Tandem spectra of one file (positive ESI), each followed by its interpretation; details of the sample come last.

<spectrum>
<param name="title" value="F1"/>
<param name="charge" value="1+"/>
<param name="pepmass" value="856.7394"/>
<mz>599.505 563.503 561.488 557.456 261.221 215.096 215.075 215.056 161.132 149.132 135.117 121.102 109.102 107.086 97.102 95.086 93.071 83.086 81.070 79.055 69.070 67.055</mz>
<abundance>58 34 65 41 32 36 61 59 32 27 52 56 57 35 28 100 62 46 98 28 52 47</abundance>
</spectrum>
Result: The ion is C54H98NO6+. Class: Glycerolipids. Confidence 1.00. RT = 14.1 min.
Fragment ions: m/z 67.055 C5H7+; m/z 69.070 C5H9+; m/z 79.055 C6H7+; m/z 81.070 C6H9+; m/z 83.086 C6H11+; m/z 93.071 C7H9+; m/z 95.086 C7H11+; m/z 97.102 C7H13+; m/z 107.086 C8H11+; m/z 109.102 C8H13+; m/z 121.102 C9H13+; m/z 135.117 C10H15+; m/z 149.132 C11H17+; m/z 161.132 C12H17+; m/z 215.056 C9H11O6+; m/z 215.096 C13H13NO2+•; m/z 561.488 C36H65O4+; m/z 599.505 C39H67O4+

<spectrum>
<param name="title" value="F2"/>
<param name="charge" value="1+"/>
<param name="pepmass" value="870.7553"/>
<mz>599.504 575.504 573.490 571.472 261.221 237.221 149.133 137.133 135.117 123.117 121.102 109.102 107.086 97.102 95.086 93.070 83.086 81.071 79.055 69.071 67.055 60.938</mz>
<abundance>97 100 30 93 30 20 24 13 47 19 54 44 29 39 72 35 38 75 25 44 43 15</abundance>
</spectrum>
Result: triacylglycerol; TG 52:5; C55H96O6; [M+NH4]+. Only the total of carbons and double bonds is known. RT = 14.2 min.
Fragment ions: m/z 67.055 C5H7+; m/z 69.071 C5H9+; m/z 79.055 C6H7+; m/z 81.071 C6H9+; m/z 83.086 C6H11+; m/z 93.070 C7H9+; m/z 95.086 C7H11+; m/z 97.102 C7H13+; m/z 107.086 C8H11+; m/z 109.102 C8H13+; m/z 121.102 C9H13+; m/z 123.117 C9H15+; m/z 135.117 C10H15+; m/z 137.133 C10H17+; m/z 149.133 C11H17+; m/z 571.472 C37H63O4+; m/z 573.490 C37H65O4+; m/z 575.504 C37H67O4+; m/z 599.504 C39H67O4+

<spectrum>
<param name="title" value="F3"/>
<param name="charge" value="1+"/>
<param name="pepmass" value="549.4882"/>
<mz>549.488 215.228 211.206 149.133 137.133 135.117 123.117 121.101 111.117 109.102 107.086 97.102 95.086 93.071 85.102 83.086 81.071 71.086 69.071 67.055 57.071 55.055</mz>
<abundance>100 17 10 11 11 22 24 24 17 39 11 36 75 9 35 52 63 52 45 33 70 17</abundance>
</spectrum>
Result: The ion is C35H65O4+. Class: Glycerolipids. Confidence 1.00. RT = 14.2 min.
Fragment ions: m/z 55.055 C4H7+; m/z 57.071 C4H9+; m/z 67.055 C5H7+; m/z 69.071 C5H9+; m/z 71.086 C5H11+; m/z 81.071 C6H9+; m/z 83.086 C6H11+; m/z 85.102 C6H13+; m/z 93.071 C7H9+; m/z 95.086 C7H11+; m/z 97.102 C7H13+; m/z 107.086 C8H11+; m/z 109.102 C8H13+; m/z 111.117 C8H15+; m/z 121.101 C9H13+; m/z 123.117 C9H15+; m/z 135.117 C10H15+; m/z 137.133 C10H17+; m/z 149.133 C11H17+; m/z 211.206 C14H27O+; m/z 549.488 C35H65O4+ (precursor)

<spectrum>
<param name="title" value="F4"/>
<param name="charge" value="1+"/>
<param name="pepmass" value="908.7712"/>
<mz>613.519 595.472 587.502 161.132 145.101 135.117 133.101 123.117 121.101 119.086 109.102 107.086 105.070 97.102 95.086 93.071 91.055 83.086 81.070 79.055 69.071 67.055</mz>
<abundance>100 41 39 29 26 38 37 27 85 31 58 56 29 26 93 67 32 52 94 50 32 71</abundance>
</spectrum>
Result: Lipid: TG 55:7 (C58H98O6, [M+NH4]+). Only the total of carbons and double bonds is known. RT = 14.2 min.
Fragment ions: m/z 67.055 C5H7+; m/z 69.071 C5H9+; m/z 79.055 C6H7+; m/z 81.070 C6H9+; m/z 83.086 C6H11+; m/z 91.055 C7H7+; m/z 93.071 C7H9+; m/z 95.086 C7H11+; m/z 97.102 C7H13+; m/z 105.070 C8H9+; m/z 107.086 C8H11+; m/z 109.102 C8H13+; m/z 119.086 C9H11+; m/z 121.101 C9H13+; m/z 123.117 C9H15+; m/z 133.101 C10H13+; m/z 135.117 C10H15+; m/z 145.101 C11H13+; m/z 161.132 C12H17+; m/z 613.519 C40H69O4+

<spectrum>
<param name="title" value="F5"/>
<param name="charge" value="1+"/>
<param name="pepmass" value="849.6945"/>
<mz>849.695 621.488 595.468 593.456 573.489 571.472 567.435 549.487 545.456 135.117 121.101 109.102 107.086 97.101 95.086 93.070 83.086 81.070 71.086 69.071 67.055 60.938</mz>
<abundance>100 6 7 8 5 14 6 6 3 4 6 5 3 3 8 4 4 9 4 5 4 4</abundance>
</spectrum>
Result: Best ion formula, uncertain: C53H94NaO6+. RT = 14.2 min.
Fragment ions: m/z 67.055 C5H7+; m/z 69.071 C5H9+; m/z 71.086 C5H11+; m/z 81.070 C6H9+; m/z 83.086 C6H11+; m/z 93.070 C7H9+; m/z 95.086 C7H11+; m/z 97.101 C7H13+; m/z 107.086 C8H11+; m/z 109.102 C8H13+; m/z 121.101 C9H13+; m/z 135.117 C10H15+; m/z 545.456 C33H62NaO4+; m/z 549.487 C33H66NaO4+; m/z 571.472 C35H64NaO4+; m/z 593.456 C37H62NaO4+; m/z 621.488 C39H66NaO4+; m/z 849.695 C53H94NaO6+ (precursor)

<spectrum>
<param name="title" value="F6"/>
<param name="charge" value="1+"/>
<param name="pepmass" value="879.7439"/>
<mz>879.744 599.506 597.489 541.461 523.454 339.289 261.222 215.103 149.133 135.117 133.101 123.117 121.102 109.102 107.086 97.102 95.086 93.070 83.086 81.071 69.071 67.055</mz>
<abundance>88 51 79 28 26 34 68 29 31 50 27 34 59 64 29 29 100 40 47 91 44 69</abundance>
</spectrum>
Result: C57H99O6+; most likely C57H98O6 as [M+H]+. No structure assigned. Class: Glycerolipids. Confidence 1.00. RT = 14.2 min.
Fragment ions: m/z 67.055 C5H7+; m/z 69.071 C5H9+; m/z 81.071 C6H9+; m/z 83.086 C6H11+; m/z 93.070 C7H9+; m/z 95.086 C7H11+; m/z 97.102 C7H13+; m/z 107.086 C8H11+; m/z 109.102 C8H13+; m/z 121.102 C9H13+; m/z 123.117 C9H15+; m/z 133.101 C10H13+; m/z 135.117 C10H15+; m/z 149.133 C11H17+; m/z 261.222 C18H29O+; m/z 523.454 C36H59O2+; m/z 597.489 C39H65O4+; m/z 599.506 C39H67O4+; m/z 879.744 C57H99O6+ (precursor)

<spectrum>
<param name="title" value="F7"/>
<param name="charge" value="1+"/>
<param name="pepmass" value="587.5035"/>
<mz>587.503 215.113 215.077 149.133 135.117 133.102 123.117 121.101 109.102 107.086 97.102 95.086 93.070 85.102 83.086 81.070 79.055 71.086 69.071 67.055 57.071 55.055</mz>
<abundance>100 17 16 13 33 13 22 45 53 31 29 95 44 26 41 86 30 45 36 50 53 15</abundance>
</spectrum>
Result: The ion is C38H67O4+. Class: Glycerolipids. Confidence 0.97. RT = 14.2 min.
Fragment ions: m/z 55.055 C4H7+; m/z 57.071 C4H9+; m/z 67.055 C5H7+; m/z 69.071 C5H9+; m/z 71.086 C5H11+; m/z 79.055 C6H7+; m/z 81.070 C6H9+; m/z 83.086 C6H11+; m/z 85.102 C6H13+; m/z 93.070 C7H9+; m/z 95.086 C7H11+; m/z 97.102 C7H13+; m/z 107.086 C8H11+; m/z 109.102 C8H13+; m/z 121.101 C9H13+; m/z 123.117 C9H15+; m/z 133.102 C10H13+; m/z 135.117 C10H15+; m/z 149.133 C11H17+; m/z 587.503 C38H67O4+ (precursor)

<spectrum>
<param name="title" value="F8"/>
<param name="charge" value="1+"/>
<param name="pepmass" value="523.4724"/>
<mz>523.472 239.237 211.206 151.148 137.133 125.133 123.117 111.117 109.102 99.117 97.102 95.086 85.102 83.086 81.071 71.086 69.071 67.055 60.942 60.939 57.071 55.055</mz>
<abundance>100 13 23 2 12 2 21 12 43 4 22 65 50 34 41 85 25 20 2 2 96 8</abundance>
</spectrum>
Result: The ion is C33H63O4+. Class: Glycerolipids. Confidence 1.00. RT = 14.2 min.
Fragment ions: m/z 55.055 C4H7+; m/z 57.071 C4H9+; m/z 67.055 C5H7+; m/z 69.071 C5H9+; m/z 71.086 C5H11+; m/z 81.071 C6H9+; m/z 83.086 C6H11+; m/z 85.102 C6H13+; m/z 95.086 C7H11+; m/z 97.102 C7H13+; m/z 99.117 C7H15+; m/z 109.102 C8H13+; m/z 111.117 C8H15+; m/z 123.117 C9H15+; m/z 137.133 C10H17+; m/z 211.206 C14H27O+; m/z 239.237 C16H31O+; m/z 523.472 C33H63O4+ (precursor)

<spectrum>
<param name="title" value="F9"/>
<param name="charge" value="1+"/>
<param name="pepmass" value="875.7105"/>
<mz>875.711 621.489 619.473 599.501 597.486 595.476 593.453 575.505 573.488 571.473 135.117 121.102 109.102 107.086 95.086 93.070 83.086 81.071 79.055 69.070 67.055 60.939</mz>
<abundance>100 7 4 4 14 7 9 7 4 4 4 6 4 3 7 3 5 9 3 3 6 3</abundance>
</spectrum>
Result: C55H96NaO6+; most likely C55H96O6 as [M+Na]+. No structure assigned. Class: Glycerolipids. Confidence 0.96. RT = 14.2 min.
Fragment ions: m/z 67.055 C5H7+; m/z 69.070 C5H9+; m/z 79.055 C6H7+; m/z 81.071 C6H9+; m/z 83.086 C6H11+; m/z 93.070 C7H9+; m/z 95.086 C7H11+; m/z 107.086 C8H11+; m/z 109.102 C8H13+; m/z 121.102 C9H13+; m/z 135.117 C10H15+; m/z 595.476 C39H63O4+; m/z 597.486 C37H66NaO4+; m/z 619.473 C39H64NaO4+; m/z 875.711 C55H96NaO6+ (precursor)

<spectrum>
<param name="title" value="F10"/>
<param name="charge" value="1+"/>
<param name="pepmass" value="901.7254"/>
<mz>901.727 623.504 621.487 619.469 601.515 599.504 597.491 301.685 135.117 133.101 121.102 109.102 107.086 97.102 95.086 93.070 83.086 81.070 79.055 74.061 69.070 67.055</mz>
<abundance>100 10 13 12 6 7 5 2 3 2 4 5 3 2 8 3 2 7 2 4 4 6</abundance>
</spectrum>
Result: Best ion formula, uncertain: C57H98NaO6+. RT = 14.2 min.
Fragment ions: m/z 67.055 C5H7+; m/z 69.070 C5H9+; m/z 79.055 C6H7+; m/z 81.070 C6H9+; m/z 83.086 C6H11+; m/z 93.070 C7H9+; m/z 95.086 C7H11+; m/z 97.102 C7H13+; m/z 107.086 C8H11+; m/z 109.102 C8H13+; m/z 121.102 C9H13+; m/z 133.101 C10H13+; m/z 135.117 C10H15+; m/z 597.491 C39H65O4+; m/z 621.487 C39H66NaO4+; m/z 901.727 C57H98NaO6+ (precursor)

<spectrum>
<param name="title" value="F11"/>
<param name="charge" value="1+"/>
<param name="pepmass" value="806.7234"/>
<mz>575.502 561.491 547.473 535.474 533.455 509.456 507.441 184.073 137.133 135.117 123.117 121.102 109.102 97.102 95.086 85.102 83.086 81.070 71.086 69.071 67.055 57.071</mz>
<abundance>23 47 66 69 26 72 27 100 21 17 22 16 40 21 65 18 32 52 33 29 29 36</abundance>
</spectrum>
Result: Precursor ion composition C50H96NO6+; no structure assigned. RT = 14.2 min.
Fragment ions: m/z 57.071 C4H9+; m/z 67.055 C5H7+; m/z 69.071 C5H9+; m/z 71.086 C5H11+; m/z 81.070 C6H9+; m/z 83.086 C6H11+; m/z 85.102 C6H13+; m/z 95.086 C7H11+; m/z 97.102 C7H13+; m/z 109.102 C8H13+; m/z 121.102 C9H13+; m/z 123.117 C9H15+; m/z 135.117 C10H15+; m/z 137.133 C10H17+; m/z 184.073 C9H12O4+•; m/z 507.441 C32H59O4+; m/z 535.474 C34H63O4+; m/z 547.473 C35H63O4+; m/z 561.491 C36H65O4+

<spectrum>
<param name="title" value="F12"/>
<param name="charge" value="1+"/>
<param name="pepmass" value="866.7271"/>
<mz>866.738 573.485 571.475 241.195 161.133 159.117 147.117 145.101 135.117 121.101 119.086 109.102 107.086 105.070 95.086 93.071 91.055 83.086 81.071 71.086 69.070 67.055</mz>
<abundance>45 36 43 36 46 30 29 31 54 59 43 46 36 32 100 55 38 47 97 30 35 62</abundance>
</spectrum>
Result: C55H96NO6+; most likely C55H92O6 as [M+NH4]+. No structure assigned. Class: Glycerolipids. Confidence 0.93. RT = 14.2 min.
Fragment ions: m/z 67.055 C5H7+; m/z 69.070 C5H9+; m/z 71.086 C5H11+; m/z 81.071 C6H9+; m/z 83.086 C6H11+; m/z 91.055 C7H7+; m/z 93.071 C7H9+; m/z 95.086 C7H11+; m/z 105.070 C8H9+; m/z 107.086 C8H11+; m/z 109.102 C8H13+; m/z 119.086 C9H11+; m/z 121.101 C9H13+; m/z 135.117 C10H15+; m/z 145.101 C11H13+; m/z 147.117 C11H15+; m/z 159.117 C12H15+; m/z 161.133 C12H17+; m/z 241.195 C18H25+; m/z 571.475 C37H63O4+

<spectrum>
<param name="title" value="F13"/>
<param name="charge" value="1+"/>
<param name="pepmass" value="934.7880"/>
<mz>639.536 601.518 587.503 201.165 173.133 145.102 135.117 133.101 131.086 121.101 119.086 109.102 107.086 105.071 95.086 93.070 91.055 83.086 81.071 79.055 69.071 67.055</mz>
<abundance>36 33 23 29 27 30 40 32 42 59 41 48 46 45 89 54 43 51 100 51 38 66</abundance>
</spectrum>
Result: Level 3: TG 57:8 | C60H100O6 | [M+NH4]+. Sum composition; the individual chains are not resolved. RT = 14.2 min.
Fragment ions: m/z 67.055 C5H7+; m/z 69.071 C5H9+; m/z 79.055 C6H7+; m/z 81.071 C6H9+; m/z 83.086 C6H11+; m/z 91.055 C7H7+; m/z 93.070 C7H9+; m/z 95.086 C7H11+; m/z 105.071 C8H9+; m/z 107.086 C8H11+; m/z 109.102 C8H13+; m/z 119.086 C9H11+; m/z 121.101 C9H13+; m/z 131.086 C10H11+; m/z 133.101 C10H13+; m/z 135.117 C10H15+; m/z 145.102 C11H13+; m/z 173.133 C13H17+; m/z 201.165 C15H21+; m/z 639.536 C42H71O4+

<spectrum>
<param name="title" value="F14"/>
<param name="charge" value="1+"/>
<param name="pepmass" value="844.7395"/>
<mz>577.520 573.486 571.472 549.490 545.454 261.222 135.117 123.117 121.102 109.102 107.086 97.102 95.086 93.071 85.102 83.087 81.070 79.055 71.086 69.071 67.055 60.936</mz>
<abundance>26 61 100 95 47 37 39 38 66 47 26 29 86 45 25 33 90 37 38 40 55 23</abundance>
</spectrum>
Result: C53H98NO6+; most likely C53H94O6 as [M+NH4]+. No structure assigned. Class: Glycerolipids. Confidence 0.95. RT = 14.3 min.
Fragment ions: m/z 67.055 C5H7+; m/z 69.071 C5H9+; m/z 71.086 C5H11+; m/z 79.055 C6H7+; m/z 81.070 C6H9+; m/z 83.087 C6H11+; m/z 85.102 C6H13+; m/z 93.071 C7H9+; m/z 95.086 C7H11+; m/z 97.102 C7H13+; m/z 107.086 C8H11+; m/z 109.102 C8H13+; m/z 121.102 C9H13+; m/z 123.117 C9H15+; m/z 135.117 C10H15+; m/z 261.222 C18H29O+; m/z 549.490 C35H65O4+; m/z 571.472 C37H63O4+; m/z 577.520 C37H69O4+

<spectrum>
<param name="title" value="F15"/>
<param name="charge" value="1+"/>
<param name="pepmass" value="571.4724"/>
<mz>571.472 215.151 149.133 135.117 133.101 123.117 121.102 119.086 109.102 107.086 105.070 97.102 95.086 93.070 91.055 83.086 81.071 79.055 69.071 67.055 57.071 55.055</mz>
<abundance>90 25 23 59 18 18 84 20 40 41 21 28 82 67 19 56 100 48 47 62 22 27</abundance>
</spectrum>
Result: The ion is C37H63O4+. Class: Glycerolipids. Confidence 0.93. Co-elutes with F12, which gives this ion as a fragment: possibly formed in the source. RT = 14.3 min.
Fragment ions: m/z 55.055 C4H7+; m/z 57.071 C4H9+; m/z 67.055 C5H7+; m/z 69.071 C5H9+; m/z 79.055 C6H7+; m/z 81.071 C6H9+; m/z 83.086 C6H11+; m/z 91.055 C7H7+; m/z 93.070 C7H9+; m/z 95.086 C7H11+; m/z 97.102 C7H13+; m/z 105.070 C8H9+; m/z 107.086 C8H11+; m/z 109.102 C8H13+; m/z 119.086 C9H11+; m/z 121.102 C9H13+; m/z 123.117 C9H15+; m/z 133.101 C10H13+; m/z 135.117 C10H15+; m/z 149.133 C11H17+; m/z 571.472 C37H63O4+ (precursor)

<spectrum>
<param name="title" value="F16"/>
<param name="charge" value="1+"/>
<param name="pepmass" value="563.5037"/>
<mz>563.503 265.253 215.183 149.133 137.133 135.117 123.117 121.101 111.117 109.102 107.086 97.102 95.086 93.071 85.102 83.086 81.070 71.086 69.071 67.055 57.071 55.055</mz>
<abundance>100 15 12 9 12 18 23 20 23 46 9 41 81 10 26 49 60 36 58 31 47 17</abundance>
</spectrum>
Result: The ion is C36H67O4+. Class: Glycerolipids. Confidence 0.99. RT = 14.3 min.
Fragment ions: m/z 55.055 C4H7+; m/z 57.071 C4H9+; m/z 67.055 C5H7+; m/z 69.071 C5H9+; m/z 71.086 C5H11+; m/z 81.070 C6H9+; m/z 83.086 C6H11+; m/z 85.102 C6H13+; m/z 93.071 C7H9+; m/z 95.086 C7H11+; m/z 97.102 C7H13+; m/z 107.086 C8H11+; m/z 109.102 C8H13+; m/z 111.117 C8H15+; m/z 121.101 C9H13+; m/z 123.117 C9H15+; m/z 135.117 C10H15+; m/z 137.133 C10H17+; m/z 149.133 C11H17+; m/z 265.253 C18H33O+; m/z 563.503 C36H67O4+ (precursor)

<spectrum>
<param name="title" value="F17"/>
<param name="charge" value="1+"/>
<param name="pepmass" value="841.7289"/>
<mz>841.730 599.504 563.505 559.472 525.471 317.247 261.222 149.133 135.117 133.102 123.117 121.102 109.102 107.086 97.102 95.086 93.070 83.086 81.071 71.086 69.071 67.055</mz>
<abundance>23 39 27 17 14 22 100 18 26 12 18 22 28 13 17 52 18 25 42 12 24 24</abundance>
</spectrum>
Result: Best ion formula, uncertain: C54H97O6+. RT = 14.3 min.
Fragment ions: m/z 67.055 C5H7+; m/z 69.071 C5H9+; m/z 71.086 C5H11+; m/z 81.071 C6H9+; m/z 83.086 C6H11+; m/z 93.070 C7H9+; m/z 95.086 C7H11+; m/z 97.102 C7H13+; m/z 107.086 C8H11+; m/z 109.102 C8H13+; m/z 121.102 C9H13+; m/z 123.117 C9H15+; m/z 133.102 C10H13+; m/z 135.117 C10H15+; m/z 149.133 C11H17+; m/z 261.222 C18H29O+; m/z 525.471 C36H61O2+; m/z 559.472 C36H63O4+; m/z 563.505 C36H67O4+; m/z 599.504 C39H67O4+; m/z 841.730 C54H97O6+ (precursor)

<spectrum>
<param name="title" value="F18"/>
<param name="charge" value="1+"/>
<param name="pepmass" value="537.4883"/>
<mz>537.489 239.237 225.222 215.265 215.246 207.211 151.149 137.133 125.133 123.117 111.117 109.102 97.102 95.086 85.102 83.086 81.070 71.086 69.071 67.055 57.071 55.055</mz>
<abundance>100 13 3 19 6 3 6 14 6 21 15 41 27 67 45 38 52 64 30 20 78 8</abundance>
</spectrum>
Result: The ion is C34H65O4+. Class: Glycerolipids. Confidence 1.00. RT = 14.3 min.
Fragment ions: m/z 55.055 C4H7+; m/z 57.071 C4H9+; m/z 67.055 C5H7+; m/z 69.071 C5H9+; m/z 71.086 C5H11+; m/z 81.070 C6H9+; m/z 83.086 C6H11+; m/z 85.102 C6H13+; m/z 95.086 C7H11+; m/z 97.102 C7H13+; m/z 109.102 C8H13+; m/z 111.117 C8H15+; m/z 123.117 C9H15+; m/z 125.133 C9H17+; m/z 137.133 C10H17+; m/z 151.149 C11H19+; m/z 207.211 C15H27+; m/z 239.237 C16H31O+; m/z 537.489 C34H65O4+ (precursor)

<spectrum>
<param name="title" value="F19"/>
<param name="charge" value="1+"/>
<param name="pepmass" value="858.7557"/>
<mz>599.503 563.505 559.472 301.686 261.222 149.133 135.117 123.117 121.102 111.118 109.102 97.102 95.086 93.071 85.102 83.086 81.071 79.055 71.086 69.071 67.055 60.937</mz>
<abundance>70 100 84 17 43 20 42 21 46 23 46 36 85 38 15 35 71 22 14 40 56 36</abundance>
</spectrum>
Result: triacylglycerol; TG 51:4; C54H96O6; [M+NH4]+. RT = 14.3 min.
Fragment ions: m/z 67.055 C5H7+; m/z 69.071 C5H9+; m/z 71.086 C5H11+; m/z 79.055 C6H7+; m/z 81.071 C6H9+; m/z 83.086 C6H11+; m/z 85.102 C6H13+; m/z 93.071 C7H9+; m/z 95.086 C7H11+; m/z 97.102 C7H13+; m/z 109.102 C8H13+; m/z 111.118 C8H15+; m/z 121.102 C9H13+; m/z 123.117 C9H15+; m/z 135.117 C10H15+; m/z 149.133 C11H17+; m/z 261.222 C18H29O+; m/z 559.472 C36H63O4+; m/z 563.505 C36H67O4+

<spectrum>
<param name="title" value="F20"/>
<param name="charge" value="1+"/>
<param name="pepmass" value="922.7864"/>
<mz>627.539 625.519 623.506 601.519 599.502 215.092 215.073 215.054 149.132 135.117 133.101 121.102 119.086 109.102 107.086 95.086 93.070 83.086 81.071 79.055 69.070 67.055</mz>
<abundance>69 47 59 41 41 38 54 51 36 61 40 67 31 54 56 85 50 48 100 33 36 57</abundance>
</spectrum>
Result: The ion is C59H104NO6+. Class: Glycerolipids. Confidence 0.99. RT = 14.3 min.
Fragment ions: m/z 67.055 C5H7+; m/z 69.070 C5H9+; m/z 79.055 C6H7+; m/z 81.071 C6H9+; m/z 83.086 C6H11+; m/z 93.070 C7H9+; m/z 95.086 C7H11+; m/z 107.086 C8H11+; m/z 109.102 C8H13+; m/z 119.086 C9H11+; m/z 121.102 C9H13+; m/z 133.101 C10H13+; m/z 135.117 C10H15+; m/z 149.132 C11H17+; m/z 215.073 C16H9N+•; m/z 215.092 C10H15O5+; m/z 623.506 C41H67O4+; m/z 627.539 C41H71O4+

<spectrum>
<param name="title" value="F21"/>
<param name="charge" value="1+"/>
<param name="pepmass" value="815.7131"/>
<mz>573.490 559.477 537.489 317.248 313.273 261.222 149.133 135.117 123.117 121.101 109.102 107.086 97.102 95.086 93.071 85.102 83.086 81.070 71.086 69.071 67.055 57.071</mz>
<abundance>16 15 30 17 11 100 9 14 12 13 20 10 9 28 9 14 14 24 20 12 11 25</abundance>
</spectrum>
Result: Best ion formula, uncertain: C52H95O6+. RT = 14.4 min.
Fragment ions: m/z 57.071 C4H9+; m/z 67.055 C5H7+; m/z 69.071 C5H9+; m/z 71.086 C5H11+; m/z 81.070 C6H9+; m/z 83.086 C6H11+; m/z 85.102 C6H13+; m/z 93.071 C7H9+; m/z 95.086 C7H11+; m/z 97.102 C7H13+; m/z 107.086 C8H11+; m/z 109.102 C8H13+; m/z 121.101 C9H13+; m/z 123.117 C9H15+; m/z 135.117 C10H15+; m/z 149.133 C11H17+; m/z 261.222 C18H29O+; m/z 317.248 C21H33O2+; m/z 537.489 C34H65O4+; m/z 573.490 C37H65O4+

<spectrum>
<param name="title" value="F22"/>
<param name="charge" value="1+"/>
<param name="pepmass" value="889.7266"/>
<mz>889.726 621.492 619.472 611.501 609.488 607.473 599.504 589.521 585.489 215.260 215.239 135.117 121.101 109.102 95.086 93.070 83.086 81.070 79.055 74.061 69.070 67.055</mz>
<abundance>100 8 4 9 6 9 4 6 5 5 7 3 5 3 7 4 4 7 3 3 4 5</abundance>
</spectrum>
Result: Best ion formula, uncertain: C56H98NaO6+. RT = 14.4 min.
Fragment ions: m/z 67.055 C5H7+; m/z 69.070 C5H9+; m/z 79.055 C6H7+; m/z 81.070 C6H9+; m/z 83.086 C6H11+; m/z 93.070 C7H9+; m/z 95.086 C7H11+; m/z 109.102 C8H13+; m/z 121.101 C9H13+; m/z 135.117 C10H15+; m/z 215.239 C14H31O+; m/z 611.501 C38H68NaO4+; m/z 619.472 C39H64NaO4+; m/z 621.492 C41H65O4+; m/z 889.726 C56H98NaO6+ (precursor)

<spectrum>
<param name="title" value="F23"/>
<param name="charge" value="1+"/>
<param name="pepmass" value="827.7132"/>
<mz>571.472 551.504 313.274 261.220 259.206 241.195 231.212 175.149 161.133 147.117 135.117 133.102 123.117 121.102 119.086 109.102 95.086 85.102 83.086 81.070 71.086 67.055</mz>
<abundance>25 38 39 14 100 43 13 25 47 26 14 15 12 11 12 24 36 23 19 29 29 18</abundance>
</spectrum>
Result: C53H95O6+; most likely C53H94O6 as [M+H]+. No structure assigned. Class: Glycerolipids. Confidence 0.97. RT = 14.4 min.
Fragment ions: m/z 67.055 C5H7+; m/z 71.086 C5H11+; m/z 81.070 C6H9+; m/z 83.086 C6H11+; m/z 85.102 C6H13+; m/z 95.086 C7H11+; m/z 109.102 C8H13+; m/z 119.086 C9H11+; m/z 121.102 C9H13+; m/z 123.117 C9H15+; m/z 133.102 C10H13+; m/z 135.117 C10H15+; m/z 147.117 C11H15+; m/z 161.133 C12H17+; m/z 175.149 C13H19+; m/z 231.212 C17H27+; m/z 241.195 C18H25+; m/z 259.206 C18H27O+; m/z 313.274 C19H37O3+; m/z 551.504 C35H67O4+

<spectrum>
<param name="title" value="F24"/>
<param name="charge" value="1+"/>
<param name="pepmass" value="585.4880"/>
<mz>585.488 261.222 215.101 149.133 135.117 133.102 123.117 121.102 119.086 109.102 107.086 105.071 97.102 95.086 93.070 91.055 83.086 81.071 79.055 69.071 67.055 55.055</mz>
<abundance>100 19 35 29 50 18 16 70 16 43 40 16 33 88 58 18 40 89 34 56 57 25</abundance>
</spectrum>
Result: The ion is C38H65O4+. Class: Glycerolipids. Confidence 0.98. RT = 14.4 min.
Fragment ions: m/z 55.055 C4H7+; m/z 67.055 C5H7+; m/z 69.071 C5H9+; m/z 79.055 C6H7+; m/z 81.071 C6H9+; m/z 83.086 C6H11+; m/z 91.055 C7H7+; m/z 93.070 C7H9+; m/z 95.086 C7H11+; m/z 97.102 C7H13+; m/z 105.071 C8H9+; m/z 107.086 C8H11+; m/z 109.102 C8H13+; m/z 119.086 C9H11+; m/z 121.102 C9H13+; m/z 123.117 C9H15+; m/z 133.102 C10H13+; m/z 135.117 C10H15+; m/z 149.133 C11H17+; m/z 261.222 C18H29O+; m/z 585.488 C38H65O4+ (precursor)

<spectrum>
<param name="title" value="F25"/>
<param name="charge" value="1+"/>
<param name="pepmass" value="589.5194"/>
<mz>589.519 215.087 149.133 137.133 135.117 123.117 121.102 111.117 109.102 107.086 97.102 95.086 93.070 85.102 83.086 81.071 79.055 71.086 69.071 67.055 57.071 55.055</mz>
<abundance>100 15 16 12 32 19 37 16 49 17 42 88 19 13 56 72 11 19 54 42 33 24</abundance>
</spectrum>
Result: The ion is C38H69O4+. Class: Glycerolipids. Confidence 0.99. RT = 14.4 min.
Fragment ions: m/z 55.055 C4H7+; m/z 57.071 C4H9+; m/z 67.055 C5H7+; m/z 69.071 C5H9+; m/z 71.086 C5H11+; m/z 79.055 C6H7+; m/z 81.071 C6H9+; m/z 83.086 C6H11+; m/z 85.102 C6H13+; m/z 93.070 C7H9+; m/z 95.086 C7H11+; m/z 97.102 C7H13+; m/z 107.086 C8H11+; m/z 109.102 C8H13+; m/z 111.117 C8H15+; m/z 121.102 C9H13+; m/z 123.117 C9H15+; m/z 135.117 C10H15+; m/z 137.133 C10H17+; m/z 149.133 C11H17+; m/z 589.519 C38H69O4+ (precursor)

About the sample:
Organism or sample type: Danio rerio
Instrument: Thermo Q Exactive HF-X Orbitrap
Time: 4 weeks
Genotype: wild type
Material: muscle
Method: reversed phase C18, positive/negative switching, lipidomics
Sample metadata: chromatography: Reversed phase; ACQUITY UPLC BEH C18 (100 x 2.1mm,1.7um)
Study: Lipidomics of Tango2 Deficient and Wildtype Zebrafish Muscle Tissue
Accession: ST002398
